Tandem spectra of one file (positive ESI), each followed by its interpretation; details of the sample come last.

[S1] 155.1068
{"msms": [[97.0648, 1.00, "C6H9O+ loss of C3H6O"], [155.1067, 0.97, "C9H15O2+ precursor"], [99.0440, 0.57, "C5H7O2+ loss of C4H8"], [95.0856, 0.39, "C7H11+ loss of C2H4O2"], [109.0648, 0.29, "C7H9O+ loss of C2H6O"], [127.0753, 0.22, "C7H11O2+ loss of C2H4"], [95.0492, 0.21, "C6H7O+ loss of C3H8O"], [137.0960, 0.19, "C9H13O+ loss of H2O"], [137.0597, 0.16], [85.0649, 0.15, "C5H9O+ loss of C4H6O"], [109.1012, 0.13, "C8H13+ loss of CH2O2"], [81.0700, 0.12, "C6H9+ loss of C3H6O2"], [93.0700, 0.10, "C7H9+ loss of C2H6O2"], [79.0544, 0.08, "C6H7+ loss of C3H8O2"], [111.0441, 0.07, "C6H7O2+ loss of C3H8"], [107.0856, 0.05, "C8H11+ loss of CH4O2"], [83.0856, 0.05, "C6H11+ loss of C3H4O2"], [113.9637, 0.04], [119.0855, 0.04], [125.0961, 0.03], [114.0913, 0.02], [113.0598, 0.02], [91.0542, 0.02], [111.0805, 0.02]]}
Assignment: Likely formula C9H14O2 ([M+H]+, ion C9H15O2+). Eluted at 2.8 min.
Possible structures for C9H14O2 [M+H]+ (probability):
4-Oxo-2-nonenal, CCCCCC(=O)C=CC=O (9%)
3Z-Nonen-2,5-dione, CCCCC(=O)C=CC(C)=O (6%)
5-pentyl-3H-furan-2-one, CCCCCC1=CCC(=O)O1 (5%)
(5-butylfuran-2-yl)methanol, CCCCc1ccc(CO)o1 (3%)
other (77%)

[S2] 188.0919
{"msms": [[128.0706, 1.00, "C6H10NO2+ loss of C2H4O2"], [146.0812, 0.84, "C6H12NO3+ loss of C2H2O"], [114.0550, 0.43, "C5H8NO2+ loss of C3H6O2"], [156.0655, 0.39, "C7H10NO3+ loss of CH4O"], [86.0602, 0.20, "C4H8NO+"], [96.0444, 0.18, "C5H6NO+ loss of C3H8O3"], [188.0918, 0.08, "C8H14NO4+ precursor"], [82.0289, 0.05, "C4H4NO+"], [171.0653, 0.05, "C8H11O4+ loss of NH3"], [142.0860, 0.04, "C7H12NO2+ loss of CH2O2"], [110.0681, 0.04], [142.0499, 0.03], [129.0546, 0.03], [98.0601, 0.03], [170.0813, 0.02]]}
Assignment: Likely formula C8H13NO4 ([M+H]+, ion C8H14NO4+). Eluted at 2.9 min.
Possible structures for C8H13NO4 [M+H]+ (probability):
methyl (2S,4R)-1-acetyl-4-hydroxypyrrolidine-2-carboxylate, COC(=O)C1CC(O)CN1C(C)=O (9%)
methyl (Z)-2-acetamido-4-methoxybut-2-enoate, COCC=C(NC(C)=O)C(=O)OC (6%)
other (85%)

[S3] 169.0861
{"msms": [[109.0648, 1.00, "C7H9O+ loss of C2H4O2"], [123.0804, 0.46], [81.0700, 0.39, "C6H9+ loss of C3H4O3"], [111.0440, 0.14, "C6H7O2+ loss of C3H6O"], [169.0858, 0.08, "C9H13O3+ precursor"], [79.0544, 0.07, "C6H7+ loss of C3H6O3"], [141.0909, 0.04], [151.0754, 0.03], [127.0753, 0.03], [107.0856, 0.03], [99.0804, 0.03], [95.0855, 0.02]]}
Assignment: Composition C9H13O3+; not identified further. Eluted at 2.9 min.

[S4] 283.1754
{"msms": [[89.0598, 1.00, "C4H9O2+ (*CCOCCO)"], [133.0859, 0.45], [283.1727, 0.14, "C12H27O7+ precursor"], [177.1123, 0.09, "C8H17O4+ (*CCOCCOCCOCCO)"], [87.0442, 0.02, "C4H7O2+"]]}
Assignment: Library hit: Hexaethylene glycol; C12H26O7; [M+H]+; OCCOCCOCCOCCOCCOCCO. Eluted at 2.9 min.

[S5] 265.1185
{"msms": [[265.1187, 1.00, "C13H17N2O4+ precursor"], [247.1078, 0.63, "C13H15N2O3+ loss of H2O"], [229.0975, 0.39, "C13H13N2O2+ loss of 2 H2O"], [247.1444, 0.22], [248.0918, 0.12, "C13H14NO4+ loss of NH3"], [205.1207, 0.11], [248.1281, 0.10], [219.1148, 0.06], [221.1287, 0.05, "C12H17N2O2+ loss of CO2"], [206.1177, 0.05, "C12H16NO2+ loss of CHNO2"], [237.1239, 0.04, "C12H17N2O3+ loss of CO"], [188.0919, 0.04, "C8H14NO4+ loss of C5H3N"], [136.0757, 0.04, "C8H10NO+"], [203.1185, 0.03, "C12H15N2O+ loss of CH2O3"], [230.0810, 0.03, "C13H12NO3+ loss of H2O + NH3"], [201.1023, 0.03, "C12H13N2O+ loss of CH2O2 + H2O"], [229.1320, 0.03], [147.0805, 0.02], [109.0649, 0.02], [119.0856, 0.02], [161.0956, 0.02], [146.0808, 0.02], [163.1115, 0.02], [99.0443, 0.02], [156.0646, 0.02], [86.0964, 0.02], [149.0963, 0.02], [97.0648, 0.02], [174.0919, 0.02], [95.0493, 0.02], [159.0802, 0.02], [128.0705, 0.02], [170.0887, 0.02], [220.0955, 0.02], [233.1272, 0.02], [175.0879, 0.02]]}
Assignment: Composition C13H17N2O4+; not identified further. Eluted at 2.9 min.

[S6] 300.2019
{"msms": [[89.0597, 1.00, "C4H9O2+ (*CCOCCO)"], [133.0858, 0.60], [283.1750, 0.43, "C12H27O7+ loss of NH3"], [177.1120, 0.18], [195.1226, 0.04], [239.1489, 0.03]]}
Assignment: Best structure, with high confidence: Hexaethylene glycol, OCCOCCOCCOCCOCCOCCO (C12H26O7, [M+NH4]+). Likely class: Organooxygen compounds. Eluted at 2.9 min.
Possible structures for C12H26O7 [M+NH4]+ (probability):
Hexaethylene glycol, OCCOCCOCCOCCOCCOCCO (95%)
other (5%)

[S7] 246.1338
{"msms": [[128.0706, 1.00, "C6H10NO2+"], [84.0809, 0.80, "C5H10N+"], [146.0812, 0.68, "C6H12NO3+"], [110.0601, 0.25, "C6H8NO+"], [86.0602, 0.16, "C4H8NO+"], [228.1224, 0.16, "C11H18NO4+ loss of H2O"], [100.0757, 0.14, "C5H10NO+"], [211.1325, 0.13], [211.0967, 0.12, "C11H15O4+ loss of H2O + NH3"], [228.0652, 0.12], [151.0755, 0.12, "C9H11O2+ loss of C2H9NO3"], [99.0440, 0.12, "C5H7O2+"], [164.0920, 0.10, "C6H14NO4+ loss of C5H6O"], [111.0441, 0.08, "C6H7O2+"], [100.1120, 0.08, "C6H14N+"], [82.0653, 0.07, "C5H8N+"], [193.1224, 0.07], [165.0909, 0.07, "C10H13O2+ loss of CH7NO3"], [229.1074, 0.07, "C11H17O5+ loss of NH3"], [109.0649, 0.07, "C7H9O+"], [193.0857, 0.06, "C11H13O3+ loss of 2 H2O + NH3"], [198.0694, 0.06], [85.0649, 0.06, "C5H9O+"], [135.0806, 0.06, "C9H11O+"], [153.0912, 0.06, "C9H13O2+ loss of C2H7NO3"], [95.0855, 0.06, "C7H11+"], [83.0492, 0.05, "C5H7O+"], [156.0810, 0.05, "C11H10N+ loss of H10O5"], [86.0965, 0.05, "C5H12N+"], [173.0811, 0.04, "C8H13O4+ loss of C3H7NO"], [183.1019, 0.04, "C10H15O3+ loss of CH5NO2"], [123.0805, 0.04], [229.0722, 0.04], [169.0862, 0.04, "C9H13O3+ loss of C2H7NO2"], [85.0285, 0.04], [152.0790, 0.04]]}
Assignment: Composition C11H20NO5+; not identified further. Eluted at 3.0 min.

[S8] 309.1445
{"msms": [[309.1446, 1.00, "C15H21N2O5+ precursor"], [291.1339, 0.37, "C15H19N2O4+ loss of H2O"], [120.0809, 0.25, "C8H10N+"], [292.1174, 0.12, "C15H18NO5+ loss of NH3"], [273.1229, 0.11, "C15H17N2O3+ loss of 2 H2O"], [162.0762, 0.11, "C6H12NO4+"], [291.0972, 0.08], [263.1386, 0.08, "C14H19N2O3+ loss of CH2O2"], [245.1304, 0.07], [277.1189, 0.06, "C14H17N2O4+ loss of CH4O"], [246.1127, 0.06, "C14H16NO3+ loss of CH5NO2"], [247.1454, 0.05], [124.0758, 0.05, "C7H10NO+"], [249.1263, 0.04], [116.0706, 0.04, "C5H10NO2+"], [264.1235, 0.03, "C14H18NO4+ loss of CH3NO"], [291.1701, 0.03], [259.1080, 0.03, "C14H15N2O3+ loss of CH6O2"], [274.1071, 0.03, "C15H16NO4+ loss of H2O + NH3"], [204.1031, 0.03], [263.0997, 0.03], [173.0963, 0.03, "C12H13O+"], [109.0650, 0.03, "C7H9O+"], [231.1127, 0.03, "C13H15N2O2+ loss of C2H6O3"], [265.1549, 0.03, "C14H21N2O3+ loss of CO2"], [130.0497, 0.02, "C5H8NO3+"], [202.1233, 0.02, "C13H16NO+"], [175.1113, 0.02, "C12H15O+"], [157.1015, 0.02, "C12H13+"], [248.1285, 0.02, "C14H18NO3+ loss of CH3NO2"], [131.0852, 0.02, "C10H11+"], [161.0966, 0.02, "C11H13O+"], [232.0972, 0.02, "C13H14NO3+ loss of C2H7NO2"], [176.0707, 0.02, "C10H10NO2+"], [119.0858, 0.02, "C9H11+"], [176.1070, 0.02, "C11H14NO+"]]}
Assignment: Likely formula C15H20N2O5 ([M+H]+, ion C15H21N2O5+). Eluted at 3.0 min.

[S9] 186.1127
{"msms": [[125.0961, 1.00, "C8H13O+ loss of CH3NO2"], [107.0856, 0.80, "C8H11+ loss of CH5NO3"], [186.1118, 0.15, "C9H16NO3+ precursor"], [83.0493, 0.06, "C5H7O+"], [158.1175, 0.04], [158.0811, 0.03], [88.0394, 0.03], [81.0700, 0.03], [79.0544, 0.02]]}
Assignment: Composition C9H16NO3+; not identified further. Eluted at 3.0 min.

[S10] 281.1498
{"msms": [[281.1496, 1.00, "C14H21N2O4+ precursor"], [147.0916, 0.22, "C9H11N2+"], [263.1391, 0.12, "C14H19N2O3+ loss of H2O"], [263.1029, 0.05], [163.0866, 0.03, "C9H11N2O+"], [249.1240, 0.03, "C13H17N2O3+ loss of CH4O"], [165.1023, 0.03, "C9H13N2O+"], [264.1231, 0.02, "C14H18NO4+ loss of NH3"], [99.0440, 0.02, "C5H7O2+"], [181.0977, 0.02, "C9H13N2O2+"], [235.1455, 0.02], [235.1076, 0.02, "C12H15N2O3+ loss of C2H6O"], [119.0854, 0.02, "C9H11+"], [161.0958, 0.02, "C11H13O+"], [249.0921, 0.02], [219.1130, 0.01, "C12H15N2O2+ loss of C2H6O2"], [245.1194, 0.01], [109.0648, 0.01, "C7H9O+"], [175.1112, 0.01, "C12H15O+"], [95.0493, 0.01, "C6H7O+"], [123.0805, 0.01], [192.1020, 0.01, "C11H14NO2+ loss of C3H7NO2"], [133.1009, 0.01], [135.0806, 0.01, "C9H11O+"], [236.0916, 0.01, "C12H14NO4+ loss of C2H7N"], [236.1276, 0.01, "C13H18NO3+ loss of CH3NO"], [149.0965, 0.01], [263.1815, 0.01], [195.1137, 0.01, "C10H15N2O2+ loss of C4H6O2"], [124.0757, 0.01, "C7H10NO+"], [121.0648, 0.01, "C8H9O+"], [175.0737, 0.01], [264.0874, 0.01], [173.0947, 0.01], [161.0596, 0.01, "C10H9O2+"], [203.1072, 0.01, "C13H15O2+ loss of CH6N2O2"]]}
Assignment: Composition C14H21N2O4+; not identified further. Eluted at 3.0 min.

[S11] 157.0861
{"msms": [[97.0649, 1.00, "C6H9O+ loss of C2H4O2"], [111.0805, 0.28, "C7H11O+ loss of CH2O2"], [125.0597, 0.15, "C7H9O2+ loss of CH4O"], [93.0700, 0.11, "C7H9+ loss of CH2O2 + H2O"], [139.0753, 0.08, "C8H11O2+ loss of H2O"], [95.0856, 0.05, "C7H11+ loss of CH2O3"], [79.0544, 0.03], [83.0493, 0.02], [157.0865, 0.02, "C8H13O3+ precursor"], [83.0857, 0.02]]}
Assignment: Composition C8H13O3+; not identified further. Eluted at 3.0 min.

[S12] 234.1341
{"msms": [[97.0648, 1.00, "C6H9O+"], [157.0860, 0.28, "C8H13O3+ loss of C2H7NO2"], [136.0618, 0.17], [139.0753, 0.17, "C8H11O2+ loss of C2H9NO3"], [111.0804, 0.17, "C7H11O+"], [95.0856, 0.05, "C7H11+"], [103.0389, 0.05, "C4H7O3+"], [146.0600, 0.03], [93.0699, 0.02], [216.1382, 0.02], [188.1435, 0.02]]}
Assignment: Likely formula C10H16O5 ([M+NH4]+, ion C10H20NO5+). Eluted at 3.1 min.

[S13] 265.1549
{"msms": [[265.1555, 1.00, "C14H21N2O3+ precursor"], [120.0808, 0.62, "C8H10N+"], [247.1445, 0.26, "C14H19N2O2+ loss of H2O"], [143.0703, 0.18, "C7H11O3+"], [229.1339, 0.17, "C14H17N2O+ loss of 2 H2O"], [247.1087, 0.10], [97.0648, 0.07, "C6H9O+"], [219.1499, 0.04, "C13H19N2O+ loss of CH2O2"], [174.0914, 0.03, "C11H12NO+ loss of C3H9NO2"], [113.0597, 0.03, "C6H9O2+"], [248.1276, 0.03, "C14H18NO3+ loss of NH3"], [123.0803, 0.03], [233.1283, 0.03, "C13H17N2O2+ loss of CH4O"], [203.1192, 0.03], [219.1131, 0.02], [233.0930, 0.02], [224.0975, 0.02], [203.1544, 0.02], [221.1292, 0.02], [109.0647, 0.02], [99.0441, 0.02], [135.0805, 0.02], [201.1408, 0.02], [95.0492, 0.02], [206.1170, 0.02], [220.0973, 0.02], [131.0857, 0.02], [119.0854, 0.02], [147.0805, 0.02], [138.1026, 0.01], [186.1147, 0.01], [118.0864, 0.01], [93.0699, 0.01], [149.0963, 0.01], [107.0856, 0.01], [163.1116, 0.01]]}
Assignment: Likely formula C14H20N2O3 ([M+H]+, ion C14H21N2O3+). Likely class: Carboxylic acids and derivatives. Eluted at 3.1 min.

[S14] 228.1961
{"msms": [[228.1956, 1.00, "C13H26NO2+ precursor"], [210.1852, 0.58, "C13H24NO+ loss of H2O"], [192.1746, 0.23, "C13H22N+ loss of 2 H2O"], [210.1498, 0.12], [136.1121, 0.10], [154.1225, 0.09, "C9H16NO+ loss of C4H10O"], [119.0856, 0.08, "C9H11+"], [98.0964, 0.07, "C6H12N+"], [150.1276, 0.06, "C10H16N+ loss of C3H10O2"], [168.0646, 0.06], [193.0861, 0.05], [133.1012, 0.05], [105.0699, 0.05, "C8H9+"], [165.0911, 0.04], [196.0604, 0.04], [86.0975, 0.04], [170.0897, 0.04], [182.0698, 0.04], [109.0649, 0.04, "C7H9O+"], [210.0755, 0.04], [109.1012, 0.03, "C8H13+"], [210.1101, 0.03], [93.0701, 0.03, "C7H9+"], [107.0856, 0.03, "C8H11+"], [140.0704, 0.03], [95.0855, 0.03, "C7H11+"], [183.1011, 0.03], [81.0711, 0.03], [168.1005, 0.03], [152.1068, 0.03], [211.0964, 0.02], [196.1326, 0.02], [123.0806, 0.02], [124.0765, 0.02], [169.0854, 0.02], [178.1221, 0.02]]}
Assignment: Composition C13H26NO2+; not identified further. Eluted at 3.1 min.

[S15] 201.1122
{"msms": [[99.0441, 1.00, "C5H7O2+"], [183.1016, 0.61, "C10H15O3+ loss of H2O"], [165.0910, 0.35, "C10H13O2+ loss of 2 H2O"], [155.1066, 0.30, "C9H15O2+ loss of CH2O2"], [137.0961, 0.26, "C9H13O+ loss of CH2O2 + H2O"], [127.0753, 0.23, "C7H11O2+ loss of C3H6O2"], [123.0804, 0.21], [141.0909, 0.20, "C8H13O2+ loss of C2H4O2"], [125.0597, 0.16, "C7H9O2+ loss of C3H8O2"], [95.0856, 0.14, "C7H11+"], [119.0855, 0.10, "C9H11+ loss of CH6O4"], [109.1012, 0.09, "C8H13+ loss of C2H4O4"], [97.0649, 0.09, "C6H9O+"], [147.0804, 0.08, "C10H11O+ loss of 3 H2O"], [109.0648, 0.08, "C7H9O+ loss of C3H8O3"], [93.0700, 0.08, "C7H9+"], [81.0701, 0.08, "C6H9+"], [86.0965, 0.08], [95.0492, 0.04, "C6H7O+"], [113.0597, 0.03], [87.0998, 0.03], [85.0649, 0.03], [105.0699, 0.02], [101.0598, 0.02]]}
Assignment: Composition C10H17O4+; not identified further. Eluted at 3.2 min.

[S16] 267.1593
{"msms": [[145.0859, 1.00, "C7H13O3+"], [113.0597, 0.81, "C6H9O2+"], [85.0649, 0.27, "C5H9O+"], [209.1172, 0.27, "C12H17O3+ loss of C3H6O"], [223.0940, 0.27], [249.1498, 0.13], [123.0804, 0.11], [249.1239, 0.07], [191.1063, 0.07, "C12H15O2+ loss of C3H8O2"], [127.0753, 0.07, "C7H11O2+"], [149.0961, 0.05, "C10H13O+"], [99.0441, 0.05, "C5H7O2+"], [189.1272, 0.05, "C13H17O+ loss of C2H6O3"], [231.1367, 0.05], [121.1012, 0.05], [109.0648, 0.04, "C7H9O+"], [125.0597, 0.04, "C7H9O2+"], [95.0492, 0.04, "C6H7O+"], [205.0831, 0.04], [250.1072, 0.04], [167.1065, 0.04, "C10H15O2+"], [207.1378, 0.04], [101.0597, 0.04], [141.0910, 0.03], [75.0443, 0.03], [89.0598, 0.03], [119.0856, 0.03], [111.0804, 0.03], [173.0958, 0.03], [139.0757, 0.03], [161.0957, 0.03], [171.1164, 0.03], [235.1484, 0.03], [163.1115, 0.03], [222.1127, 0.03], [135.0803, 0.03]]}
Assignment: Composition C15H23O4+; not identified further. Eluted at 3.2 min.

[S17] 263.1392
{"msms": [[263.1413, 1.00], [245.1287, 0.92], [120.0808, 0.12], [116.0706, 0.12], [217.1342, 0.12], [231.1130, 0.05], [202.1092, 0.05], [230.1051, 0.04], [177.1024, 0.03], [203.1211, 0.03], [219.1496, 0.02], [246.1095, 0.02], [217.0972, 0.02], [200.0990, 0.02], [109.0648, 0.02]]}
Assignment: Not annotated. Eluted at 3.2 min.

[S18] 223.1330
{"msms": [[89.0598, 1.00], [223.1334, 0.69, "C13H19O3+ precursor"], [103.0753, 0.48, "C5H11O2+"], [163.1117, 0.42, "C11H15O+ loss of C2H4O2"], [147.1015, 0.15, "C7H15O3+ loss of C6H4"], [205.1223, 0.14, "C13H17O2+ loss of H2O"], [177.1262, 0.10], [205.1358, 0.09], [107.0702, 0.09, "C4H11O3+"], [207.9567, 0.08], [117.0910, 0.06, "C6H13O2+"], [145.1012, 0.06, "C11H13+ loss of C2H6O3"], [205.1022, 0.06], [135.0805, 0.05, "C9H11O+ loss of C4H8O2"], [205.0838, 0.05], [149.0960, 0.05, "C10H13O+ loss of C3H6O2"], [205.0609, 0.05], [159.1169, 0.04, "C12H15+ loss of CH2O2 + H2O"], [163.0754, 0.04, "C10H11O2+ loss of C3H8O"], [149.0235, 0.04], [123.0803, 0.04], [135.1169, 0.04, "C10H15+ loss of C3H4O3"], [101.0598, 0.04, "C5H9O2+"], [187.1119, 0.04, "C13H15O+ loss of 2 H2O"], [87.0441, 0.04], [107.0855, 0.04], [177.0888, 0.04], [165.0655, 0.04], [133.0858, 0.03], [177.1036, 0.03], [121.1009, 0.03], [121.0646, 0.03], [159.0804, 0.03], [95.0494, 0.03], [109.0648, 0.03], [93.0699, 0.03]]}
Assignment: Composition C13H19O3+; not identified further. Eluted at 3.3 min.

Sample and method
Source given for the study: environmental samples
Mass spectrometer: Q Exactive
Preparation in this study: DOM solid-phase extracted on PPL cartridges, eluted with methanol; LC-MS on Q Exactive.
This injection: setting: water depth 18 m; material: seawater dissolved organic matter (PPL extract); extract: PPL solid-phase extraction, methanol
Dataset: DOM - Patagonia Fjord
